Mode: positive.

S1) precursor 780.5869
Tall (>50%): m/z 389.3031 [C25H41O3+]
Medium (15-50%): m/z 67.0535 [C5H7+] 81.0690 [C6H9+] 93.0689 [C7H9+] 95.0846 [C7H11+] 104.1060 [C5H14NO+] 184.0720 [C5H15NO4P+] 264.2670 [C18H34N+] 294.3138 [C20H40N+] 392.2913 [C27H38NO+]
Short (<15%): m/z 69.0691 [C5H9+] 79.0534 [C6H7+] 91.0532 [C7H7+] 105.0690 [C8H9+] 107.0845 [C8H11+] 109.1001 [C8H13+] 119.0843 [C9H11+] 121.1002 [C9H13+]
Composition C45H83NO7P+; not identified further. Likely class: Glycerophospholipids. Eluted at 14.6 min.

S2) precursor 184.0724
Tall (>50%): m/z 86.0957 [C5H12N+ (loss of H3PO4)] 124.9990 [C2H6O4P+ (loss of C3H9N)] 184.0726 [C5H15NO4P+ precursor]
Medium (15-50%): m/z 60.0803 [C3H10N+] 98.9834 [H4O4P+ (loss of C5H11N)]
Short (<15%): m/z 71.0723 104.1062 [C5H14NO+ (loss of HPO3)]
Composition C5H15NO4P+; not identified further. Possibly formed in the source. Eluted at 14.6 min.

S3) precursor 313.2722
Tall (>50%): m/z 57.0693 [C4H9+] 71.0848 [C5H11+] 313.2724 [C19H37O3+ precursor]
Medium (15-50%): m/z 57.0330 [C3H5O+] 69.0692 [C5H9+] 81.0691 [C6H9+] 83.0847 [C6H11+] 85.1003 [C6H13+] 95.0846 [C7H11+]
Short (<15%): m/z 55.0537 [C4H7+] 67.0536 [C5H7+] 89.0589 97.1003 [C7H13+] 103.0743 109.1002 [C8H13+] 123.1159 [C9H15+] 257.2463 [C16H33O2+ (loss of C3H4O)] 299.0605
Composition C19H37O3+; not identified further. Likely class: Glycerolipids. Eluted at 14.6 min.

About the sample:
Organism: Homo sapiens
Mass spectrometer: Orbitrap Fusion Lumos
Group: suite 1 material A
Extract: cold ethanol protein precipitation
Material: plasma (NIST RM 8231 suite)
Method: C18 HSS T3, positive mode
Project: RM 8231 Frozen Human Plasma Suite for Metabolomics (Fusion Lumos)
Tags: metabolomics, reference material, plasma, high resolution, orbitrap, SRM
